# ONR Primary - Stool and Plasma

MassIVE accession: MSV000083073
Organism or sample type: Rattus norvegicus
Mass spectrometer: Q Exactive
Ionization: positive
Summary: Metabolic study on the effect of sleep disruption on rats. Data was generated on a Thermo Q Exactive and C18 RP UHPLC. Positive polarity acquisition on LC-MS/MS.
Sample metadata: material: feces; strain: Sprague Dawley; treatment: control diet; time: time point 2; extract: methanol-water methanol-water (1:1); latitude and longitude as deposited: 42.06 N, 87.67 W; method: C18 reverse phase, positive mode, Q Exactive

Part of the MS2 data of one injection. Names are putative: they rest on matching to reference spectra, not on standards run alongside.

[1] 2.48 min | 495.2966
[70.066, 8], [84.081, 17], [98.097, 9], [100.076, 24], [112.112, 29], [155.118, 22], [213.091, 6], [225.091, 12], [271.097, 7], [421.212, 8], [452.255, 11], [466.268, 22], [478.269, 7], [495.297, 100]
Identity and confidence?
Ion C28H39N4O4+, likely [M+H]+ of C28H38N4O4; structure open. Class: Macrolactams.
Peaks:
  495.297 precursor
  452.255 C26H34N3O4+ (C2H5N lost)
  421.212 C25H29N2O4+ (C3H10N2 lost)
  271.097 C16H15O4+
  225.091 C15H13O2+
  213.091 C14H13O2+
  155.118 C8H15N2O+
  112.112 C7H14N+
  100.076 C5H10NO+
  98.097 C6H12N+
  84.081 C5H10N+
  70.066 C4H8N+
Structure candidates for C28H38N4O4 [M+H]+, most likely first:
  O=C1CC2NCCCNCCCCN(CCCN1)C(=O)CCc1ccc(O)c(c1)Oc1ccc2cc1 (in silico): 0.17
  O=C1CC2NCCCNCCCCN(CCCN1)C(=O)C(Cc1ccc(O)cc1)c1cc2ccc1O (in silico): 0.03
  none of these: 0.80

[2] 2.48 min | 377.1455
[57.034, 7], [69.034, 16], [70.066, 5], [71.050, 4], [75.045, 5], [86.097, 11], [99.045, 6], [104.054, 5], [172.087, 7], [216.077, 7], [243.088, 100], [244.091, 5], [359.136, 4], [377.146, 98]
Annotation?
[M+H]+ of Riboflavin (C17H20N4O6); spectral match. Cc1cc2nc3c(O)nc(=O)nc-3n(CC(O)C(O)C(O)CO)c2cc1C A positional isomer or stereoisomer could give the same spectrum.
Peaks:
  377.146 precursor
  359.136 C17H19N4O5+ (H2O lost)
  243.088 C12H11N4O2+ (*n1c2nc(=O)nc(O)c-2nc2cc(C)c(C)cc21)
  216.077 C11H10N3O2+
  172.087 C10H10N3+
  99.045 C5H7O2+
  75.045 C3H7O2+
  71.050 C4H7O+
  69.034 C4H5O+
  57.034 C3H5O+

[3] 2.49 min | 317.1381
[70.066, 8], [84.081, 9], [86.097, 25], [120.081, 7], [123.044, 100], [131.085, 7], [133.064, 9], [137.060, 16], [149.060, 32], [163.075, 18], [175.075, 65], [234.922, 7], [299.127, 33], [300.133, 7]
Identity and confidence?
Formula only (level 4): ion C18H21O5+; adduct uncertain.
Peaks:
  299.127 C18H19O4+ (H2O lost)
  175.075 C11H11O2+
  163.075 C10H11O2+
  149.060 C9H9O2+
  137.060 C8H9O2+
  133.064 C9H9O+
  131.085 C10H11+
  123.044 C7H7O2+

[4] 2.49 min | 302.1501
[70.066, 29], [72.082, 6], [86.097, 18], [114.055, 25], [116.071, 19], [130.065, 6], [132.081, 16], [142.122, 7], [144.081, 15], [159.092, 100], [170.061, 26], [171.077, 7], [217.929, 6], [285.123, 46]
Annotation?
[M+H]+ of C16H19N3O3: trp-pro, NC(Cc1c[nH]c2ccccc12)C(=O)N1CCCC1C(=O)O, or an isomer much like it.
Peaks:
  285.123 C16H17N2O3+ (NH3 lost)
  171.077 C7H11N2O3+
  170.061 C11H8NO+
  159.092 C10H11N2+
  144.081 C10H10N+
  132.081 C9H10N+
  130.065 C9H8N+
  116.071 C5H10NO2+
  114.055 C5H8NO2+
  86.097 C5H12N+
  72.082 C4H10N+
  70.066 C4H8N+
Structure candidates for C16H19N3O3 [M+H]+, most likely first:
  trp-pro, NC(Cc1c[nH]c2ccccc12)C(=O)N1CCCC1C(=O)O: 0.91
  none of these: 0.09

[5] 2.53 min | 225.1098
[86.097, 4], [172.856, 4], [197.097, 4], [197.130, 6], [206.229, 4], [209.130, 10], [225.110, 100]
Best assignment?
Unknown.

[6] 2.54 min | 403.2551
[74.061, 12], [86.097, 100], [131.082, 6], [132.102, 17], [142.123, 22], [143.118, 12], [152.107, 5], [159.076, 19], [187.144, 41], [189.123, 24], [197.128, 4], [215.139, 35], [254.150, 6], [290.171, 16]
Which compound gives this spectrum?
Ion C18H35N4O6+, likely [M+H]+ of C18H34N4O6; structure open.
Peaks:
  290.171 C12H24N3O5+
  254.150 C12H20N3O3+
  215.139 C10H19N2O3+
  189.123 C8H17N2O3+
  187.144 C9H19N2O2+
  159.076 C6H11N2O3+
  152.107 C9H14NO+
  143.118 C7H15N2O+
  142.123 C8H16NO+
  132.102 C6H14NO2+
  131.082 C5H11N2O2+
  86.097 C5H12N+
  74.061 C3H8NO+

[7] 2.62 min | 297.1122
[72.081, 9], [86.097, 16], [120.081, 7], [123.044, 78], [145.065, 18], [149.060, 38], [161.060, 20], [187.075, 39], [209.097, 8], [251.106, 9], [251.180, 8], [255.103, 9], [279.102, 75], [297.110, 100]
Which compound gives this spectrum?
No confident match or formula.

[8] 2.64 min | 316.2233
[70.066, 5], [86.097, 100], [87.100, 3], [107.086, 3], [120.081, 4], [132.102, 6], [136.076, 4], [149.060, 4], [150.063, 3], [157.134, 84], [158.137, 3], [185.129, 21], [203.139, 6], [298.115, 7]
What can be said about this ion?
Ion C15H30N3O4+, likely [M+H]+ of C15H29N3O4; structure open.
Peaks:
  203.139 C9H19N2O3+
  185.129 C9H17N2O2+
  157.134 C8H17N2O+
  149.060 C9H9O2+
  132.102 C6H14NO2+
  120.081 C8H10N+
  86.097 C5H12N+
  70.066 C4H8N+
Structure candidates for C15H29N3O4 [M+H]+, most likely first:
  Ala-Ile-Ile, CCC(C)C(NC(=O)C(NC(=O)C(C)N)C(C)CC)C(=O)O: 0.08
  Ala-Ile-Leu, CCC(C)C(NC(=O)C(C)N)C(=O)NC(CC(C)C)C(=O)O: 0.06
  Ala-Leu-Ile, CCC(C)C(NC(=O)C(CC(C)C)NC(=O)C(C)N)C(=O)O: 0.05
  Ala-Leu-Leu, CC(C)CC(NC(=O)C(CC(C)C)NC(=O)C(C)N)C(=O)O: 0.03
  none of these: 0.78

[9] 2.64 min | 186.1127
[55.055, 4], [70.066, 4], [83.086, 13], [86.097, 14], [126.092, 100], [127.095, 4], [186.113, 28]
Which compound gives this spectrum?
Ion C9H16NO3+, likely [M+H]+ of C9H15NO3; structure open.
Peaks:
  186.113 precursor
  126.092 C7H12NO+ (C2H4O2 lost)
  86.097 C5H12N+
  83.086 C6H11+
  70.066 C4H8N+

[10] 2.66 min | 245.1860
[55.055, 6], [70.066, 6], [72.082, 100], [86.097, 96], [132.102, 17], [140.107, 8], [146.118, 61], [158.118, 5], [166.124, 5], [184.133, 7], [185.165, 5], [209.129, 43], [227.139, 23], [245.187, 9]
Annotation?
Ion C12H25N2O3+, likely [M+H]+ of C12H24N2O3; structure open.
Peaks:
  245.187 precursor
  185.165 C10H21N2O+ (C2H4O2 lost)
  184.133 C10H18NO2+ (C2H7NO lost)
  166.124 C10H16NO+ (C2H9NO2 lost)
  158.118 C8H16NO2+ (C4H9NO lost)
  146.118 C7H16NO2+ (C5H9NO lost)
  140.107 C8H14NO+
  132.102 C6H14NO2+
  86.097 C5H12N+
  72.082 C4H10N+
  70.066 C4H8N+
  55.055 C4H7+

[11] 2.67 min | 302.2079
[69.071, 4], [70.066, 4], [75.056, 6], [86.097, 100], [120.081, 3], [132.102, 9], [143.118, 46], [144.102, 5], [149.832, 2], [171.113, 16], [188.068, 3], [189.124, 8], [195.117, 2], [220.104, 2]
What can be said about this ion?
Ion C14H28N3O4+, likely [M+H]+ of C14H27N3O4; structure open.
Peaks:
  189.124 C8H17N2O3+
  171.113 C8H15N2O2+
  144.102 C7H14NO2+
  143.118 C7H15N2O+
  132.102 C6H14NO2+
  86.097 C5H12N+
  75.056 C2H7N2O+
  70.066 C4H8N+
Structure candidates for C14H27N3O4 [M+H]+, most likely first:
  Gly-Ile-Ile, CCC(C)C(NC(=O)C(NC(=O)CN)C(C)CC)C(=O)O: 0.17
  Gly-Leu-Ile, CCC(C)C(NC(=O)C(CC(C)C)NC(=O)CN)C(=O)O: 0.05
  Gly-Ile-Leu, CCC(C)C(NC(=O)CN)C(=O)NC(CC(C)C)C(=O)O: 0.04
  none of these: 0.74

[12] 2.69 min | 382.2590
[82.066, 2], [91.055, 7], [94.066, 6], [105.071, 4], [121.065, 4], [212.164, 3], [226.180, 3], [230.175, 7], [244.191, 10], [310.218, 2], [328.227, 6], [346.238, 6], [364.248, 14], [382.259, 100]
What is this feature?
Ion C21H36NO5+, likely [M+H]+ of C21H35NO5; structure open.
Peaks:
  382.259 precursor
  364.248 C21H34NO4+ (H2O lost)
  346.238 C21H32NO3+ (2 H2O lost)
  328.227 C21H30NO2+ (3 H2O lost)
  310.218 C21H28NO+ (H8O4 lost)
  244.191 C13H26NO3+
  230.175 C12H24NO3+
  226.180 C13H24NO2+
  212.164 C12H22NO2+
  121.065 C8H9O+
  105.071 C8H9+
  94.066 C6H8N+
  91.055 C7H7+
  82.066 C5H8N+

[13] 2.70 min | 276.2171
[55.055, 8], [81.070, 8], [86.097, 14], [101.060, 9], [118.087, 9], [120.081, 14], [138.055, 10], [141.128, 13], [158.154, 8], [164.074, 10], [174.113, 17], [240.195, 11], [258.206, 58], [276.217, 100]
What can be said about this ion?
Ion C14H30NO4+, likely [M+H]+ of C14H29NO4; structure open.
Peaks:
  276.217 precursor
  258.206 C14H28NO3+ (H2O lost)
  174.113 C8H16NO3+
  158.154 C9H20NO+
  141.128 C9H17O+
  120.081 C8H10N+
  118.087 C5H12NO2+
  101.060 C5H9O2+
  86.097 C5H12N+
  81.070 C6H9+
  55.055 C4H7+

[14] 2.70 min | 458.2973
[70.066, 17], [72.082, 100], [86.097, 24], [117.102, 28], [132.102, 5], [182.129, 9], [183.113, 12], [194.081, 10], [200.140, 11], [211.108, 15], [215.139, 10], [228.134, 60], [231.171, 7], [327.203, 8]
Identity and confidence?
Ion C21H40N5O6+, likely [M+H]+ of C21H39N5O6; structure open.
Peaks:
  327.203 C15H27N4O4+
  231.171 C11H23N2O3+
  228.134 C10H18N3O3+
  215.139 C10H19N2O3+
  211.108 C10H15N2O3+
  200.140 C9H18N3O2+
  194.081 C10H12NO3+
  183.113 C9H15N2O2+
  182.129 C9H16N3O+
  132.102 C6H14NO2+
  117.102 C5H13N2O+
  86.097 C5H12N+
  72.082 C4H10N+
  70.066 C4H8N+
Structure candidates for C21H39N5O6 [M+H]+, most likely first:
  CC(C)CC(NC(=O)C(NC(=O)C(CCC(N)=O)NC(=O)C(N)C(C)C)C(C)C)C(=O)O (in silico): 0.07
  CCC(C)C(NC(=O)C(NC(=O)C(CCC(N)=O)NC(=O)C(N)C(C)C)C(C)C)C(=O)O (in silico): 0.03
  none of these: 0.90

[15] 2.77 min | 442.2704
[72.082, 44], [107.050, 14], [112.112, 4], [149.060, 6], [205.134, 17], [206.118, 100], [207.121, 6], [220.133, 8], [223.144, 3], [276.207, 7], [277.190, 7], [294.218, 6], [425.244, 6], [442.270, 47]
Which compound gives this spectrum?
Ion C25H36N3O4+, likely [M+H]+ of C25H35N3O4; structure open.
Peaks:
  442.270 precursor
  425.244 C25H33N2O4+ (NH3 lost)
  294.218 C16H28N3O2+
  276.207 C16H26N3O+
  220.133 C13H18NO2+
  206.118 C12H16NO2+
  205.134 C12H17N2O+
  149.060 C9H9O2+
  107.050 C7H7O+
  72.082 C4H10N+
Structure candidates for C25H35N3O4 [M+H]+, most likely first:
  NCCCCN(CCCNC(=O)CCc1ccc(O)cc1)C(=O)CCc1ccc(O)cc1 (in silico): 0.17
  O=C(CCc1ccc(O)cc1)NCCCCNCCCNC(=O)CCc1ccc(O)cc1 (in silico): 0.03
  none of these: 0.80

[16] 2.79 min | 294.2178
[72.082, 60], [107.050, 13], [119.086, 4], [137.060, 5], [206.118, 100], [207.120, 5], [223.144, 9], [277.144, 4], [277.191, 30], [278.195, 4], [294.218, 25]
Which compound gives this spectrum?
Ion C16H28N3O2+, likely [M+H]+ of C16H27N3O2; structure open.
Peaks:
  294.218 precursor
  277.191 C16H25N2O2+ (NH3 lost)
  223.144 C12H19N2O2+ (C4H9N lost)
  206.118 C12H16NO2+ (C4H12N2 lost)
  137.060 C8H9O2+
  107.050 C7H7O+
  72.082 C4H10N+
Structure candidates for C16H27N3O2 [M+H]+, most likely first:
  NCCCCNCCCNC(=O)CCc1ccc(O)cc1 (in silico): 0.19
  NCCCNCCCCNC(=O)CCc1ccc(O)cc1 (in silico): 0.05
  none of these: 0.76

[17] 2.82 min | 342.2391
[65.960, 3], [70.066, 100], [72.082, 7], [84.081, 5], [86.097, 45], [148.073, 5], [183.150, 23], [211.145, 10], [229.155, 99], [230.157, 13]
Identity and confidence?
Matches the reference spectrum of diprotin A. Formula C17H31N3O4, ion [M+H]+, structure CCC(C)C(N)C(=O)N1CCCC1C(=O)NC(C(=O)O)C(C)CC. No standard was run, so an isomer is possible.
Peaks:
  229.155 C11H21N2O3+
  211.145 C11H19N2O2+
  183.150 C10H19N2O+
  86.097 C5H12N+
  84.081 C5H10N+
  72.082 C4H10N+
  70.066 C4H8N+

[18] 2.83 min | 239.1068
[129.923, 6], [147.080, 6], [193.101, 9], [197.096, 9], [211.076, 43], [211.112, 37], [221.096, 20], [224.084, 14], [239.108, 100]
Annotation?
The ion is C16H15O2+.
Peaks:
  239.108 precursor
  224.084 C15H12O2+•
  221.096 C16H13O+ (H2O lost)
  211.112 C15H15O+ (CO lost)
  211.076 C14H11O2+ (C2H4 lost)
  197.096 C14H13O+ (C2H2O lost)
  193.101 C15H13+ (CH2O2 lost)
  147.080 C10H11O+ (C6H4O lost)

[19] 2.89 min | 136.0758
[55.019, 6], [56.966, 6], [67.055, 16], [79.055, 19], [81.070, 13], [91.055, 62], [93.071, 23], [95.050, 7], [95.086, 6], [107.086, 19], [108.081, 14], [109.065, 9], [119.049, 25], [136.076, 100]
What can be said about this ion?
The ion is C8H10NO+.
Peaks:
  136.076 precursor
  119.049 C8H7O+ (NH3 lost)
  109.065 C7H9O+ (HCN lost)
  108.081 C7H10N+ (CO lost)
  95.050 C6H7O+ (C2H3N lost)
  93.071 C7H9+ (HNCO lost)
  91.055 C7H7+ (CH3NO lost)
  81.070 C6H9+ (C2HNO lost)
  79.055 C6H7+ (C2H3NO lost)
  67.055 C5H7+ (C3H3NO lost)
  55.019 C3H3O+ (C5H7N lost)

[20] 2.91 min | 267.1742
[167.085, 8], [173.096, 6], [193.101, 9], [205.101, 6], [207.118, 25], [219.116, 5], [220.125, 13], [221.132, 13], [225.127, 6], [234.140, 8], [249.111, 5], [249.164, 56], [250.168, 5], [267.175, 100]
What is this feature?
The ion is C19H23O+.
Peaks:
  267.175 precursor
  249.164 C19H21+ (H2O lost)
  234.140 C18H18+•
  225.127 C16H17O+ (C3H6 lost)
  221.132 C17H17+ (C2H6O lost)
  220.125 C17H16+•
  219.116 C17H15+ (C2H8O lost)
  207.118 C16H15+ (C3H8O lost)
  205.101 C16H13+ (C3H10O lost)
  193.101 C15H13+ (C4H10O lost)
  173.096 C12H13O+ (C7H10 lost)
  167.085 C13H11+

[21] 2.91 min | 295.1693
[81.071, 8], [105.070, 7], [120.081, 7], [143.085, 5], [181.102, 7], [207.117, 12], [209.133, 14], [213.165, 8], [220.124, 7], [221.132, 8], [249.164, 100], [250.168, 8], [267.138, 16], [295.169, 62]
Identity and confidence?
The ion is C20H23O2+.
Peaks:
  295.169 precursor
  267.138 C18H19O2+ (C2H4 lost)
  249.164 C19H21+ (CH2O2 lost)
  213.165 C16H21+ (C4H2O2 lost)
  209.133 C16H17+ (C4H6O2 lost)
  207.117 C16H15+ (C4H8O2 lost)
  181.102 C14H13+
  143.085 C11H11+
  105.070 C8H9+
  81.071 C6H9+

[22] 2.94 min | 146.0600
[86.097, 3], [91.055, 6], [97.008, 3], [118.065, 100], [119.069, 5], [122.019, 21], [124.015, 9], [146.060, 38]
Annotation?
The ion is C9H8NO+.
Peaks:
  146.060 precursor
  118.065 C8H8N+ (CO lost)
  91.055 C7H7+ (C2HNO lost)

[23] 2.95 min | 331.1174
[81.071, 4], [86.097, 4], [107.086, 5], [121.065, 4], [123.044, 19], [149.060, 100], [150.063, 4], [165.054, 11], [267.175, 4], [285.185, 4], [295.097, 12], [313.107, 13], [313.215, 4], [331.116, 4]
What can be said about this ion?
Ion C18H19O6+, likely [M+H]+ of C18H18O6; structure open.
Peaks:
  331.116 precursor
  313.107 C18H17O5+ (H2O lost)
  295.097 C18H15O4+ (2 H2O lost)
  165.054 C9H9O3+
  149.060 C9H9O2+
  123.044 C7H7O2+
  107.086 C8H11+
Structure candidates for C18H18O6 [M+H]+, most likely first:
  3,4-bis[(3,4-dihydroxyphenyl)methyl]oxolan-2-one, O=C1OCC(Cc2ccc(O)c(O)c2)C1Cc1ccc(O)c(O)c1: 0.13
  O=C1OCC(Cc2cc(O)cc(O)c2)C1Cc1cc(O)cc(O)c1 (in silico): 0.06
  none of these: 0.81

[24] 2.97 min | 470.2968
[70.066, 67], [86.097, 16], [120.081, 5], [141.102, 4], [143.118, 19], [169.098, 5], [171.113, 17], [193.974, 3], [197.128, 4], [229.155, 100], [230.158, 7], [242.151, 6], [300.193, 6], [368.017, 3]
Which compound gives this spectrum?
Ion C22H40N5O6+, likely [M+H]+ of C22H39N5O6; structure open.
Peaks:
  300.193 C14H26N3O4+
  242.151 C11H20N3O3+
  229.155 C11H21N2O3+
  171.113 C8H15N2O2+
  169.098 C8H13N2O2+
  143.118 C7H15N2O+
  120.081 C8H10N+
  86.097 C5H12N+
  70.066 C4H8N+

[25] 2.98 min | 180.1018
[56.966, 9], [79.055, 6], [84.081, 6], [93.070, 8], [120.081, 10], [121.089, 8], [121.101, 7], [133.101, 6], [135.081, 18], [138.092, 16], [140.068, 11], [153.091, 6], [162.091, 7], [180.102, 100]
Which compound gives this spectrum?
The ion is C10H14NO2+.
Peaks:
  180.102 precursor
  162.091 C10H12NO+ (H2O lost)
  153.091 C9H13O2+ (HCN lost)
  138.092 C8H12NO+ (C2H2O lost)
  135.081 C9H11O+ (CH3NO lost)
  121.101 C9H13+ (CHNO2 lost)
  121.089 C8H11N+•
  120.081 C8H10N+ (C2H4O2 lost)
  93.070 C7H9+ (C3H5NO2 lost)
  84.081 C5H10N+ (C5H4O2 lost)
  79.055 C6H7+

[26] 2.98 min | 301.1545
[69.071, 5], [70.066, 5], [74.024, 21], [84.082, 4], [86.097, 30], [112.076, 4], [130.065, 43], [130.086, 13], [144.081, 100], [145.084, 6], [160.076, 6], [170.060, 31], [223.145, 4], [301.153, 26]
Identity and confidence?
The ion is C17H21N2O3+.
Peaks:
  301.153 precursor
  170.060 C11H8NO+
  160.076 C10H10NO+
  144.081 C10H10N+
  130.086 C6H12NO2+
  130.065 C9H8N+
  112.076 C6H10NO+
  86.097 C5H12N+
  84.082 C5H10N+
  74.024 C2H4NO2+
  70.066 C4H8N+
  69.071 C5H9+

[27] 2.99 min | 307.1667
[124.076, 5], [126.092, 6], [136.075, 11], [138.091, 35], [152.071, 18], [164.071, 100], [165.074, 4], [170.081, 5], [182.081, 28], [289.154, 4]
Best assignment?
The ion is C16H23N2O4+.
Peaks:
  182.081 C9H12NO3+
  170.081 C8H12NO3+
  164.071 C9H10NO2+
  152.071 C8H10NO2+
  138.091 C8H12NO+
  136.075 C8H10NO+
  126.092 C7H12NO+
  124.076 C7H10NO+

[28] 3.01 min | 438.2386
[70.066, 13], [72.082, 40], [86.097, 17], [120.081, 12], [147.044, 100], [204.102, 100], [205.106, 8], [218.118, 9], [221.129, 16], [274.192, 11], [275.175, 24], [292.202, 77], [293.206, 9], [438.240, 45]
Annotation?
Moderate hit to Dicoumaroyl Spermidine, O=C(C=Cc1ccc(O)cc1)NCCCCNCCCNC(=O)C=Cc1ccc(O)cc1; C25H31N3O4 as [M+H]+. The formula is firmer than the structure.
Peaks:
  438.240 precursor
  292.202 C16H26N3O2+
  274.192 C16H24N3O+
  221.129 C12H17N2O2+
  204.102 C12H14NO2+
  147.044 C9H7O2+
  72.082 C4H10N+

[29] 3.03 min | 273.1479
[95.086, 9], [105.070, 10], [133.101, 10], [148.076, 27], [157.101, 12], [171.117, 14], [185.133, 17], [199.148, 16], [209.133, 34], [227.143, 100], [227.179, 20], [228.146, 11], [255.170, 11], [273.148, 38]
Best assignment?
The ion is C17H21O3+.
Peaks:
  273.148 precursor
  227.143 C16H19O+ (CH2O2 lost)
  209.133 C16H17+ (CH2O2 + H2O lost)
  199.148 C15H19+ (C2H2O3 lost)
  185.133 C14H17+ (C3H4O3 lost)
  171.117 C13H15+
  157.101 C12H13+
  133.101 C10H13+
  105.070 C8H9+
  95.086 C7H11+

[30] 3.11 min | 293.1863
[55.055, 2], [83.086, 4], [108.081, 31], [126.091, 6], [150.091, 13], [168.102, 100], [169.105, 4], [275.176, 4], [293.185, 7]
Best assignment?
The ion is C16H25N2O3+.
Peaks:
  293.185 precursor
  168.102 C9H14NO2+
  150.091 C9H12NO+
  126.091 C7H12NO+
  108.081 C7H10N+
  83.086 C6H11+

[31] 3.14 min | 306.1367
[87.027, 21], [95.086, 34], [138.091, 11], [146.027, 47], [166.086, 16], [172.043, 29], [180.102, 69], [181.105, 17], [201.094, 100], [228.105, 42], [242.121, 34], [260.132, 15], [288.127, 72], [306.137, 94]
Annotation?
Ion C13H24NO5S+, likely [M+H]+ of C13H23NO5S; structure open.
Peaks:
  306.137 precursor
  288.127 C13H22NO4S+ (H2O lost)
  260.132 C12H22NO3S+ (CH2O2 lost)
  242.121 C12H20NO2S+ (CH2O2 + H2O lost)
  228.105 C11H18NO2S+ (C2H6O3 lost)
  201.094 C10H17O2S+
  180.102 C10H14NO2+
  172.043 C7H10NO2S+
  166.086 C9H12NO2+
  146.027 C5H8NO2S+
  138.091 C8H12NO+
  95.086 C7H11+
  87.027 C4H7S+

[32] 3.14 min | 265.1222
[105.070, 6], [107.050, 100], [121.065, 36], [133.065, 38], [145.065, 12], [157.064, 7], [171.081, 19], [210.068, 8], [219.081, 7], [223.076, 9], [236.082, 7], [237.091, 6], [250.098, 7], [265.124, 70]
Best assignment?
The ion is C18H17O2+.
Peaks:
  265.124 precursor
  237.091 C16H13O2+ (C2H4 lost)
  223.076 C15H11O2+ (C3H6 lost)
  219.081 C16H11O+ (C2H6O lost)
  171.081 C12H11O+ (C6H6O lost)
  157.064 C11H9O+
  145.065 C10H9O+
  133.065 C9H9O+
  121.065 C8H9O+
  107.050 C7H7O+
  105.070 C8H9+
Structure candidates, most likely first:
  5,6,11,12-tetrahydrochrysene-2,8-diol, Oc1ccc2c(c1)CCC1=C2CCc2cc(O)ccc21 as [M+H]+: 0.06
  3'-methyl-2,2'-spirobi[1,3-dihydroindene]-1',5,5'-triol, CC1c2cc(O)ccc2C(O)C12Cc1ccc(O)cc1C2 as [M+H-H2O]+: 0.04
  none of these: 0.90

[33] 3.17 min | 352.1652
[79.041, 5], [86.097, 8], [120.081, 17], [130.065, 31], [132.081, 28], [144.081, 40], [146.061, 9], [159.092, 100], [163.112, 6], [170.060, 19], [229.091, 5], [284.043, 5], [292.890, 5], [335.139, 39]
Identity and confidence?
[M+H]+ of Trp-Phe (C20H21N3O3); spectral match. NC(Cc1c[nH]c2ccccc12)C(=O)NC(Cc1ccccc1)C(=O)O.
Peaks:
  335.139 C20H19N2O3+ (NH3 lost)
  170.060 C11H8NO+
  159.092 C10H11N2+ tryptophan immonium
  146.061 C9H8NO+
  144.081 C10H10N+
  132.081 C9H10N+ (*Cc1c[nH]c2ccccc12)
  130.065 C9H8N+ indolylmethyl (quinolinium)
  120.081 C8H10N+ phenylalanine immonium
